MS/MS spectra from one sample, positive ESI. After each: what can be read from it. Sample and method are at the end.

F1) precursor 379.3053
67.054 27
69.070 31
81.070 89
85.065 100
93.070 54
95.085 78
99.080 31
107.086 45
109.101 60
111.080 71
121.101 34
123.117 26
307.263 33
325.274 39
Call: Likely formula C20H42O6 ([M+H]+, ion C20H43O6+). Observed at 4.4 min.
Peaks:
- 325.274 C20H37O3+ loss of 3 H2O
- 307.263 C20H35O2+ loss of H8O4
- 123.117 C9H15+
- 121.101 C9H13+
- 111.080 C7H11O+
- 109.101 C8H13+
- 107.086 C8H11+
- 99.080 C6H11O+
- 95.085 C7H11+
- 93.070 C7H9+
- 85.065 C5H9O+
- 81.070 C6H9+
- 69.070 C5H9+
- 67.054 C5H7+

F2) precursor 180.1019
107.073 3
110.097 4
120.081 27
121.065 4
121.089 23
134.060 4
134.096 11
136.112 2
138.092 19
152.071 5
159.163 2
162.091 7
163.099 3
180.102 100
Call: Ion formula C10H14NO2+; adduct and structure open. Observed at 4.4 min.
Peaks:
- 180.102 C10H14NO2+ (precursor)
- 162.091 C10H12NO+ loss of H2O
- 152.071 C8H10NO2+ loss of C2H4
- 138.092 C8H12NO+ loss of C2H2O
- 136.112 C9H14N+ loss of CO2
- 134.096 C9H12N+ loss of CH2O2
- 134.060 C8H8NO+ loss of C2H6O
- 121.089 C8H11N+•
- 121.065 C8H9O+ loss of C2H5NO
- 120.081 C8H10N+ loss of C2H4O2
- 110.097 C7H12N+ loss of C3H2O2
- 107.073 C7H9N+•

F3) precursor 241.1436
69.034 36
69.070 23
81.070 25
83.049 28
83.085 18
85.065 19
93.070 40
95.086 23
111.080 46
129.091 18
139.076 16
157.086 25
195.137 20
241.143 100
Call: Likely formula C13H20O4 ([M+H]+, ion C13H21O4+). Observed at 4.4 min.
Peaks:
- 241.143 C13H21O4+ (precursor)
- 195.137 C12H19O2+ loss of CH2O2
- 157.086 C8H13O3+ loss of C5H8O
- 139.076 C8H11O2+
- 129.091 C7H13O2+
- 111.080 C7H11O+
- 95.086 C7H11+
- 93.070 C7H9+
- 85.065 C5H9O+
- 83.085 C6H11+
- 83.049 C5H7O+
- 81.070 C6H9+
- 69.070 C5H9+
- 69.034 C4H5O+

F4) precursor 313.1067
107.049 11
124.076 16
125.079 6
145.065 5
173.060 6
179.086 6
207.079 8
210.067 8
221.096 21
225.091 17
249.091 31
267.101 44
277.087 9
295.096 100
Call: Ion formula C18H17O5+; adduct and structure open. Observed at 4.5 min.
Peaks:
- 295.096 C18H15O4+ loss of H2O
- 277.087 C18H13O3+ loss of 2 H2O
- 267.101 C17H15O3+ loss of CH2O2
- 249.091 C17H13O2+ loss of CH2O2 + H2O
- 225.091 C15H13O2+ loss of C3H4O3
- 221.096 C16H13O+ loss of C2H4O4
- 179.086 C14H11+
- 173.060 C11H9O2+
- 145.065 C10H9O+
- 107.049 C7H7O+

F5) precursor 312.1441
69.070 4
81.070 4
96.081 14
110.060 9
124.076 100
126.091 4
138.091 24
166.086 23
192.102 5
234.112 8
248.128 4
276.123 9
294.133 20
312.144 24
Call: Ion formula C15H22NO6+; adduct and structure open. Observed at 4.5 min.
Peaks:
- 312.144 C15H22NO6+ (precursor)
- 294.133 C15H20NO5+ loss of H2O
- 276.123 C15H18NO4+ loss of 2 H2O
- 234.112 C13H16NO3+ loss of C2H6O3
- 192.102 C11H14NO2+
- 166.086 C9H12NO2+
- 138.091 C8H12NO+
- 124.076 C7H10NO+
- 110.060 C6H8NO+
- 96.081 C6H10N+

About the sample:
Organism or sample type: Mus musculus
Mass spectrometer: Q Exactive
Study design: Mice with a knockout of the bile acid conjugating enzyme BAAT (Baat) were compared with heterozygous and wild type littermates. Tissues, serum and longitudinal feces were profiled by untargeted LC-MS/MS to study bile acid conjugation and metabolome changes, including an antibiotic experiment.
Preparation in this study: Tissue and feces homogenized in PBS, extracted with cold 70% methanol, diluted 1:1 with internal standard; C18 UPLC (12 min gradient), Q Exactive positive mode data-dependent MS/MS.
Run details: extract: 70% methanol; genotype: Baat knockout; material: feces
Project: BAAT knockout mouse metabolome
Tags: Mouse, bile acid, BAAT
Repository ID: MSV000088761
